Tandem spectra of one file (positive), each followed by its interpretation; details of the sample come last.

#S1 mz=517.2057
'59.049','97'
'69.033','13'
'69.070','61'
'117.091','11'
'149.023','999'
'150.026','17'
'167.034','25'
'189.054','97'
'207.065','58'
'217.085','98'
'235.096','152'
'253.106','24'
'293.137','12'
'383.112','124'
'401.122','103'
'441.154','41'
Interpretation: Tentative composition C27H33O10+. RT = 16.9 min.
Annotated peaks: m/z 441.154 C24H25O8+ (C3H8O2 lost); m/z 401.122 C21H21O8+; m/z 383.112 C21H19O7+; m/z 235.096 C13H15O4+; m/z 217.085 C13H13O3+; m/z 207.065 C11H11O4+; m/z 189.054 C11H9O3+; m/z 149.023 C8H5O3+; m/z 69.070 C5H9+; m/z 59.049 C3H7O+

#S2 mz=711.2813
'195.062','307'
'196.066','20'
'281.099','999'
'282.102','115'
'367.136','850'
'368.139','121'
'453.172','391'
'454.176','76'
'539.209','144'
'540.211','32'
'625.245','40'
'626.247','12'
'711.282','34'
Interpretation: The ion is C32H48NaO16+. RT = 18.7 min.
Annotated peaks: m/z 711.282 precursor; m/z 625.245 C28H42NaO14+ (C4H6O2 lost); m/z 539.209 C24H36NaO12+; m/z 453.172 C20H30NaO10+; m/z 367.136 C16H24NaO8+; m/z 281.099 C12H18NaO6+; m/z 195.062 C8H12NaO4+

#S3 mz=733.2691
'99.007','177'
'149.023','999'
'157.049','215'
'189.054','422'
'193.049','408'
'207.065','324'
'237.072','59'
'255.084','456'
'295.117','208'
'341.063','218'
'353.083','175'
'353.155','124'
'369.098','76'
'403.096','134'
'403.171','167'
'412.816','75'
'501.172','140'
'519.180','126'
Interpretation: No confident match or formula. RT = 17.3 min

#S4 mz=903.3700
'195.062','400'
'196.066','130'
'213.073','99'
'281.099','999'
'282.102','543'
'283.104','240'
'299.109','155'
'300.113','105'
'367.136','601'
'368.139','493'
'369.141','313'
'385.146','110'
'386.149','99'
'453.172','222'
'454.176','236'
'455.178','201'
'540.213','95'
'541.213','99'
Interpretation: Not annotated. RT = 17.7 min

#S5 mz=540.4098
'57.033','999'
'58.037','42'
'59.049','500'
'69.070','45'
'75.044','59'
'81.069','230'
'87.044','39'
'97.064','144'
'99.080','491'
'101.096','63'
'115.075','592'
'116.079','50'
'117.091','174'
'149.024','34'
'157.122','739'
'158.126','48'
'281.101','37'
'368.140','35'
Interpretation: Ion C27H58NO9+, likely [M+NH4]+ of C27H54O9; structure open. RT = 17.9 min.
Annotated peaks: m/z 157.122 C9H17O2+; m/z 117.091 C6H13O2+; m/z 115.075 C6H11O2+; m/z 101.096 C6H13O+; m/z 99.080 C6H11O+; m/z 97.064 C6H9O+; m/z 81.069 C6H9+; m/z 75.044 C3H7O2+; m/z 69.070 C5H9+; m/z 59.049 C3H7O+; m/z 57.033 C3H5O+
Ranked candidates for C27H54O9 [M+NH4]+: C=CCOCC(C)OCC(C)OCC(C)OCC(C)OCC(C)OCC(C)OCC(C)OCC(C)O (in silico) (19%); C=CCOC(C)COC(C)COC(C)COC(C)COC(C)COC(C)COC(C)COC(C)CO (in silico) (3%); none of these (78%)

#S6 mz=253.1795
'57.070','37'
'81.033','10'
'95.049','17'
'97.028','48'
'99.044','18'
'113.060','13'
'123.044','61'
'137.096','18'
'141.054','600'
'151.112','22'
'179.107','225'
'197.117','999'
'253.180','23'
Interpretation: Ion C15H25O3+, likely [M+H]+ of C15H24O3; structure open. RT = 17.0 min.
Annotated peaks: m/z 253.180 precursor; m/z 197.117 C11H17O3+ (C4H8 lost); m/z 179.107 C11H15O2+ (C4H10O lost); m/z 141.054 C7H9O3+; m/z 123.044 C7H7O2+; m/z 97.028 C5H5O2+
Ranked candidates for C15H24O3 [M+H]+: 5,7-ditert-butyl-8-oxabicyclo[3.2.1]octane-3,6-dione, CC(C)(C)C1C(=O)C2(C(C)(C)C)CC(=O)CC1O2 (9%); CC(C)(C)CC(=O)C=CC=CC(=O)OC(C)(C)C (in silico) (4%); none of these (87%)

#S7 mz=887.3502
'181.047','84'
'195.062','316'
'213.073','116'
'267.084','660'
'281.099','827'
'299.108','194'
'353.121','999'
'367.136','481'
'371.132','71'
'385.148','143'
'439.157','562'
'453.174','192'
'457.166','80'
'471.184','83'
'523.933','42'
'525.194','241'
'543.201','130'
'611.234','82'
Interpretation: No confident match or formula. RT = 17.3 min

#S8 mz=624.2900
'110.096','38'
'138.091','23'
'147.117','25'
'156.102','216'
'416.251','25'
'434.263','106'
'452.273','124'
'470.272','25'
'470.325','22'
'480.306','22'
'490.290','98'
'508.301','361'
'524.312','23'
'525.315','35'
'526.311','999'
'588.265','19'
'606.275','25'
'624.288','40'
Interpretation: Not annotated. RT = 18.1 min

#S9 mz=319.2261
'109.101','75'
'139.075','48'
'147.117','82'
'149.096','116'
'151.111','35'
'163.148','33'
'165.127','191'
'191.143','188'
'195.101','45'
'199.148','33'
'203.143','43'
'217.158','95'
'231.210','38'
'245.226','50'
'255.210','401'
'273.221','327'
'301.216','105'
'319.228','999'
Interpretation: Ion C20H31O3+, likely [M+H]+ of C20H30O3; structure open. Class: Prenol lipids. RT = 18.6 min.
Annotated peaks: m/z 319.228 precursor; m/z 301.216 C20H29O2+ (H2O lost); m/z 273.221 C19H29O+ (CH2O2 lost); m/z 255.210 C19H27+ (CH2O2 + H2O lost); m/z 245.226 C18H29+ (C2H2O3 lost); m/z 231.210 C17H27+ (C3H4O3 lost); m/z 217.158 C15H21O+; m/z 203.143 C14H19O+; m/z 199.148 C15H19+; m/z 195.101 C11H15O3+; m/z 191.143 C13H19O+; m/z 165.127 C11H17O+; m/z 163.148 C12H19+; m/z 151.111 C10H15O+; m/z 149.096 C10H13O+; m/z 147.117 C11H15+; m/z 139.075 C8H11O2+; m/z 109.101 C8H13+

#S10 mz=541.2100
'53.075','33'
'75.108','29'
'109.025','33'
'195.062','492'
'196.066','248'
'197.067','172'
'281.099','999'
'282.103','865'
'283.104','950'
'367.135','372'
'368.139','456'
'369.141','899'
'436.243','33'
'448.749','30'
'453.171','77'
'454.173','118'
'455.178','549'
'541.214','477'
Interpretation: No confident match or formula. RT = 17.1 min

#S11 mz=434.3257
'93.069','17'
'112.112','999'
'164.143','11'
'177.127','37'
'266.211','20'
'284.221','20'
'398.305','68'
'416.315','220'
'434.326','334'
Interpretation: The ion is C26H44NO4+. RT = 17.8 min.
Annotated peaks: m/z 434.326 precursor; m/z 416.315 C26H42NO3+ (H2O lost); m/z 398.305 C26H40NO2+ (2 H2O lost); m/z 112.112 C7H14N+

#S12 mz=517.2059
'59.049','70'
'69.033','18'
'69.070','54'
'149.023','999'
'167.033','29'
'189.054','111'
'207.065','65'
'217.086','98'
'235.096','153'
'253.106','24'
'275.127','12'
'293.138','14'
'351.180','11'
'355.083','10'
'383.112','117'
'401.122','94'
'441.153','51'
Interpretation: Tentative composition C27H33O10+. RT = 16.9 min.
Annotated peaks: m/z 441.153 C24H25O8+ (C3H8O2 lost); m/z 401.122 C21H21O8+; m/z 383.112 C21H19O7+; m/z 235.096 C13H15O4+; m/z 217.086 C13H13O3+; m/z 207.065 C11H11O4+; m/z 189.054 C11H9O3+; m/z 149.023 C8H5O3+; m/z 69.070 C5H9+; m/z 59.049 C3H7O+

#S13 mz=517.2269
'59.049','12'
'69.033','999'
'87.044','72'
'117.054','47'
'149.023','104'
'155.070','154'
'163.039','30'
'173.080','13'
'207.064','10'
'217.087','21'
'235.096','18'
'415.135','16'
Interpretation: Tentative composition C24H37O12+. RT = 17.0 min.
Annotated peaks: m/z 155.070 C8H11O3+; m/z 149.023 C8H5O3+; m/z 117.054 C5H9O3+; m/z 87.044 C4H7O2+; m/z 69.033 C4H5O+
Ranked candidates: CC1CC(=O)OC(C)CC(=O)OC(C)CC(=O)OC(C)CC(=O)OC(C)CC(=O)OC(C)CC(=O)O1 as [M+H]+ (27%); CC(O)CC(=O)OC(C)CC(=O)OC(C)CC(=O)OC(C)CC(=O)OC(C)CC(=O)OC(C)CC(=O)O as [M+H-H2O]+ (13%); 3-(3-but-3-enoyloxybutanoyloxy)butanoic acid, C=CCC(=O)OC(C)CC(=O)OC(C)CC(=O)O as [2M+H]+ (6%); C=C(C)C(=O)OCC(C)C(=O)OCC(C)C(=O)O as [2M+H]+ (3%); none of these (51%)

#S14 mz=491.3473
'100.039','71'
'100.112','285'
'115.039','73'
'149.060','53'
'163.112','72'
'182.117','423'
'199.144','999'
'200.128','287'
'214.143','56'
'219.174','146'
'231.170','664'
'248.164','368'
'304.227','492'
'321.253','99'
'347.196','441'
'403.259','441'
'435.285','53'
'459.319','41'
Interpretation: Ion C28H47N2O5+, likely [M+H]+ of C28H46N2O5; structure open. RT = 17.4 min.
Annotated peaks: m/z 459.319 C27H43N2O4+ (CH4O lost); m/z 435.285 C24H39N2O5+ (C4H8 lost); m/z 403.259 C23H35N2O4+ (C5H12O lost); m/z 347.196 C19H27N2O4+; m/z 321.253 C19H33N2O2+; m/z 304.227 C19H30NO2+; m/z 248.164 C15H22NO2+; m/z 231.170 C11H23N2O3+; m/z 219.174 C15H23O+; m/z 214.143 C11H20NO3+; m/z 200.128 C10H18NO3+; m/z 199.144 C10H19N2O2+; m/z 182.117 C10H16NO2+; m/z 163.112 C11H15O+; m/z 149.060 C9H9O2+; m/z 115.039 C5H7O3+; m/z 100.112 C6H14N+; m/z 100.039 C4H6NO2+
Ranked candidates for C28H46N2O5 [M+H]+: COC(=O)CCC(=O)NCCCCCCNC(=O)CCc1cc(C(C)(C)C)c(O)c(C(C)(C)C)c1 (in silico) (13%); none of these (87%)

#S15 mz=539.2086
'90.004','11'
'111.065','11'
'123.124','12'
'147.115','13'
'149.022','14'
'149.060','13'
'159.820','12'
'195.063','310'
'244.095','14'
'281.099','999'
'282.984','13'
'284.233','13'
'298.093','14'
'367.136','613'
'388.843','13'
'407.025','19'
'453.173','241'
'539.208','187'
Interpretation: The ion is C24H36NaO12+. RT = 17.1 min.
Annotated peaks: m/z 539.208 precursor; m/z 367.136 C16H24NaO8+; m/z 281.099 C12H18NaO6+; m/z 195.063 C8H12NaO4+

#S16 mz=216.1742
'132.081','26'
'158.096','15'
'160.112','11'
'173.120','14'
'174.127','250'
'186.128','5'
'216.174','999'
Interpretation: The ion is C15H22N+. RT = 17.8 min.
Annotated peaks: m/z 216.174 precursor; m/z 174.127 C12H16N+ (C3H6 lost); m/z 160.112 C11H14N+ (C4H8 lost); m/z 158.096 C11H12N+ (C4H10 lost); m/z 132.081 C9H10N+ (C6H12 lost)

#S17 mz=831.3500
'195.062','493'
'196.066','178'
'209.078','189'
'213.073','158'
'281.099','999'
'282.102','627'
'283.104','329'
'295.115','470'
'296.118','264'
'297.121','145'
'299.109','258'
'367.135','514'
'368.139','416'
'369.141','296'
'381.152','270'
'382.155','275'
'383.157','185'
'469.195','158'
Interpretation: No annotation. RT = 18.3 min

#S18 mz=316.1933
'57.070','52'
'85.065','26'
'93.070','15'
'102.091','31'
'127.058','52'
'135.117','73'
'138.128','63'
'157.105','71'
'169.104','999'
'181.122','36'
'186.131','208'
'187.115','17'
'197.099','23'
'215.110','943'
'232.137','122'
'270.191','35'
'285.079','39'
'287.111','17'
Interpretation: Ion C16H30NO3S+, likely [M+H]+ of C16H29NO3S; structure open. RT = 17.3 min.
Annotated peaks: m/z 232.137 C11H22NO2S+ (C5H8O lost); m/z 215.110 C11H19O2S+; m/z 186.131 C10H20NS+; m/z 169.104 C10H17S+; m/z 157.105 C9H17S+; m/z 138.128 C9H16N+; m/z 135.117 C10H15+; m/z 127.058 C7H11S+; m/z 57.070 C4H9+

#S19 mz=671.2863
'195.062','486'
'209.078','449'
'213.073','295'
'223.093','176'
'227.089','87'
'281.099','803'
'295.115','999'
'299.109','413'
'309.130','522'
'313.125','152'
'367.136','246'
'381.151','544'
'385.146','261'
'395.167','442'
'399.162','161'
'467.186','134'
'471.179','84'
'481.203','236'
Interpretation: Ion C30H48NaO15+, likely [M+Na]+ of C30H48O15; structure open. RT = 17.6 min.
Annotated peaks: m/z 481.203 C22H34NaO10+; m/z 399.162 C17H28NaO9+; m/z 395.167 C18H28NaO8+; m/z 385.146 C16H26NaO9+; m/z 381.151 C17H26NaO8+; m/z 367.136 C16H24NaO8+; m/z 313.125 C13H22NaO7+; m/z 309.130 C14H22NaO6+; m/z 299.109 C12H20NaO7+; m/z 295.115 C13H20NaO6+; m/z 281.099 C12H18NaO6+; m/z 227.089 C9H16NaO5+; m/z 223.093 C10H16NaO4+; m/z 213.073 C8H14NaO5+; m/z 209.078 C9H14NaO4+; m/z 195.062 C8H12NaO4+

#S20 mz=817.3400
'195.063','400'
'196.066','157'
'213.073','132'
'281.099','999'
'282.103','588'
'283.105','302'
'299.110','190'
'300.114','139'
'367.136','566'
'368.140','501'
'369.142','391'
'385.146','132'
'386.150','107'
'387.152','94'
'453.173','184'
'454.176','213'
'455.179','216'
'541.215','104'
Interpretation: Unassigned. RT = 17.0 min

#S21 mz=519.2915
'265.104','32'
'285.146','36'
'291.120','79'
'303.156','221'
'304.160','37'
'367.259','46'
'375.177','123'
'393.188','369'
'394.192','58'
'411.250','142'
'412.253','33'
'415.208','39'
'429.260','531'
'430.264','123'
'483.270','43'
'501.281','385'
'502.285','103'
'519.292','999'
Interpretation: Ion C27H44NaO8+, likely [M+Na]+ of C27H44O8; structure open. RT = 18.4 min.
Annotated peaks: m/z 519.292 precursor; m/z 501.281 C27H42NaO7+ (H2O lost); m/z 429.260 C24H38NaO5+ (C3H6O3 lost); m/z 415.208 C22H32NaO6+; m/z 411.250 C24H36NaO4+; m/z 393.188 C19H30NaO7+; m/z 375.177 C19H28NaO6+; m/z 367.259 C23H36NaO2+; m/z 303.156 C16H24NaO4+; m/z 291.120 C14H20NaO5+; m/z 285.146 C16H22NaO3+; m/z 265.104 C12H18NaO5+

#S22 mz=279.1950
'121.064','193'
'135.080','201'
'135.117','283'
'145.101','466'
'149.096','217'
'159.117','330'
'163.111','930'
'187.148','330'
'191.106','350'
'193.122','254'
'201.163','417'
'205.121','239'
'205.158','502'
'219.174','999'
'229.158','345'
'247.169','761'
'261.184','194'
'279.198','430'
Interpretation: The ion is C17H27O3+. RT = 18.0 min.
Annotated peaks: m/z 279.198 precursor; m/z 261.184 C17H25O2+ (H2O lost); m/z 247.169 C16H23O2+ (CH4O lost); m/z 229.158 C16H21O+ (CH6O2 lost); m/z 219.174 C15H23O+ (C2H4O2 lost); m/z 205.158 C14H21O+ (C3H6O2 lost); m/z 205.121 C13H17O2+ (C4H10O lost); m/z 201.163 C15H21+ (C2H6O3 lost); m/z 193.122 C12H17O2+ (C5H10O lost); m/z 191.106 C12H15O2+ (C5H12O lost); m/z 187.148 C14H19+ (C3H8O3 lost); m/z 163.111 C11H15O+; m/z 159.117 C12H15+; m/z 149.096 C10H13O+; m/z 145.101 C11H13+; m/z 135.117 C10H15+; m/z 135.080 C9H11O+; m/z 121.064 C8H9O+

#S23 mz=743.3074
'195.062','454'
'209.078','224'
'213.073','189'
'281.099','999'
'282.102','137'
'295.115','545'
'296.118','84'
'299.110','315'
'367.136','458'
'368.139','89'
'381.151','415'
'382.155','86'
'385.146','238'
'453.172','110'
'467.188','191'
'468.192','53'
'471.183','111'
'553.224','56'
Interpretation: Ion C33H52NaO17+, likely [M+Na]+ of C33H52O17; structure open. Class: Carboxylic acids and derivatives. RT = 17.7 min.
Annotated peaks: m/z 553.224 C25H38NaO12+; m/z 471.183 C20H32NaO11+; m/z 467.188 C21H32NaO10+; m/z 453.172 C20H30NaO10+; m/z 385.146 C16H26NaO9+; m/z 381.151 C17H26NaO8+; m/z 367.136 C16H24NaO8+; m/z 299.110 C12H20NaO7+; m/z 295.115 C13H20NaO6+; m/z 281.099 C12H18NaO6+; m/z 213.073 C8H14NaO5+; m/z 209.078 C9H14NaO4+; m/z 195.062 C8H12NaO4+
Ranked candidates for C33H52O17 [M+Na]+: COC(=O)CC(C)OC(=O)CC(C)OC(=O)CC(C)OC(=O)CC(C)OC(=O)CC(C)OC(=O)CC(C)OC(=O)CC(C)OC(=O)CC(C)O (in silico) (16%); none of these (84%)

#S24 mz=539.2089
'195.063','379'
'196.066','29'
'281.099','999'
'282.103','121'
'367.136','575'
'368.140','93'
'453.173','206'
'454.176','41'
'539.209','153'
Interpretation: The ion is C24H36NaO12+. RT = 17.0 min.
Annotated peaks: m/z 539.209 precursor; m/z 453.173 C20H30NaO10+ (C4H6O2 lost); m/z 367.136 C16H24NaO8+; m/z 281.099 C12H18NaO6+; m/z 195.063 C8H12NaO4+

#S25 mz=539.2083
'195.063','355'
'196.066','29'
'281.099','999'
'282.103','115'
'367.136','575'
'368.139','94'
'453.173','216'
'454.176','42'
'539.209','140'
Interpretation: The ion is C24H36NaO12+. RT = 17.0 min.
Annotated peaks: m/z 539.209 precursor; m/z 453.173 C20H30NaO10+ (C4H6O2 lost); m/z 367.136 C16H24NaO8+; m/z 281.099 C12H18NaO6+; m/z 195.063 C8H12NaO4+

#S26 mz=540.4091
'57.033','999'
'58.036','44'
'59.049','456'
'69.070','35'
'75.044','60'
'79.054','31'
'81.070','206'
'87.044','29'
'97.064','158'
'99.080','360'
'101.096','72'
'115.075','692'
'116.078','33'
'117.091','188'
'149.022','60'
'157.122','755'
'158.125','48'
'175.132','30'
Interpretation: Ion C27H58NO9+, likely [M+NH4]+ of C27H54O9; structure open. RT = 17.8 min.
Annotated peaks: m/z 157.122 C9H17O2+; m/z 149.022 C8H5O3+; m/z 117.091 C6H13O2+; m/z 115.075 C6H11O2+; m/z 101.096 C6H13O+; m/z 99.080 C6H11O+; m/z 97.064 C6H9O+; m/z 81.070 C6H9+; m/z 75.044 C3H7O2+; m/z 59.049 C3H7O+; m/z 57.033 C3H5O+
Ranked candidates for C27H54O9 [M+NH4]+: C=CCOCC(C)OCC(C)OCC(C)OCC(C)OCC(C)OCC(C)OCC(C)OCC(C)O (in silico) (19%); C=CCOC(C)COC(C)COC(C)COC(C)COC(C)COC(C)COC(C)COC(C)CO (in silico) (3%); none of these (78%)

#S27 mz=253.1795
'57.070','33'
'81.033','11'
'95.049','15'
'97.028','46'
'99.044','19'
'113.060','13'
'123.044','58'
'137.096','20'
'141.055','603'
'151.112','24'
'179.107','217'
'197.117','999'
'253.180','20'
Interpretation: Ion C15H25O3+, likely [M+H]+ of C15H24O3; structure open. RT = 17.0 min.
Annotated peaks: m/z 253.180 precursor; m/z 197.117 C11H17O3+ (C4H8 lost); m/z 179.107 C11H15O2+ (C4H10O lost); m/z 141.055 C7H9O3+; m/z 123.044 C7H7O2+; m/z 97.028 C5H5O2+
Ranked candidates for C15H24O3 [M+H]+: 5,7-ditert-butyl-8-oxabicyclo[3.2.1]octane-3,6-dione, CC(C)(C)C1C(=O)C2(C(C)(C)C)CC(=O)CC1O2 (9%); CC(C)(C)CC(=O)C=CC=CC(=O)OC(C)(C)C (in silico) (4%); none of these (87%)

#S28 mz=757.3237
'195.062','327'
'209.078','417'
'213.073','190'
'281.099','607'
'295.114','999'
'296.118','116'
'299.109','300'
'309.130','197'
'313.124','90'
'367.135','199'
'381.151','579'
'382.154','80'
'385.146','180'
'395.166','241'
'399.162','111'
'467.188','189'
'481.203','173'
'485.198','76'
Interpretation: Ion C34H54NaO17+, likely [M+Na]+ of C34H54O17; structure open. RT = 18.2 min.
Annotated peaks: m/z 485.198 C21H34NaO11+; m/z 481.203 C22H34NaO10+; m/z 467.188 C21H32NaO10+; m/z 399.162 C17H28NaO9+; m/z 395.166 C18H28NaO8+; m/z 385.146 C16H26NaO9+; m/z 381.151 C17H26NaO8+; m/z 367.135 C16H24NaO8+; m/z 313.124 C13H22NaO7+; m/z 309.130 C14H22NaO6+; m/z 299.109 C12H20NaO7+; m/z 295.114 C13H20NaO6+; m/z 281.099 C12H18NaO6+; m/z 213.073 C8H14NaO5+; m/z 209.078 C9H14NaO4+; m/z 195.062 C8H12NaO4+

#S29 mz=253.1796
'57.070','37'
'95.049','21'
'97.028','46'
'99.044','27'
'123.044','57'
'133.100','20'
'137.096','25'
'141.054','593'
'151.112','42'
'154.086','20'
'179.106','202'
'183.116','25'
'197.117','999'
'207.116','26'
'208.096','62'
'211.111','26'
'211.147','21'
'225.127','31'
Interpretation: Ion C15H25O3+, likely [M+H]+ of C15H24O3; structure open. RT = 17.1 min.
Annotated peaks: m/z 197.117 C11H17O3+ (C4H8 lost); m/z 179.106 C11H15O2+ (C4H10O lost); m/z 151.112 C10H15O+; m/z 141.054 C7H9O3+; m/z 123.044 C7H7O2+; m/z 97.028 C5H5O2+
Ranked candidates for C15H24O3 [M+H]+: 5,7-ditert-butyl-8-oxabicyclo[3.2.1]octane-3,6-dione, CC(C)(C)C1C(=O)C2(C(C)(C)C)CC(=O)CC1O2 (9%); CC(C)(C)CC(=O)C=CC=CC(=O)OC(C)(C)C (in silico) (4%); none of these (87%)

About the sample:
Source given for the study: environmental samples
MS platform: Q Exactive
Study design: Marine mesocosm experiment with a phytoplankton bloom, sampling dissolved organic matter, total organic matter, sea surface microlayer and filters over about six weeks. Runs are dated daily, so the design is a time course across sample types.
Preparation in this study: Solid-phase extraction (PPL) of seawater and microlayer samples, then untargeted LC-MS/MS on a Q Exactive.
Extract: solid-phase extraction (PPL)
Material: dissolved organic matter
Setting: seaspray mesocosm
Study: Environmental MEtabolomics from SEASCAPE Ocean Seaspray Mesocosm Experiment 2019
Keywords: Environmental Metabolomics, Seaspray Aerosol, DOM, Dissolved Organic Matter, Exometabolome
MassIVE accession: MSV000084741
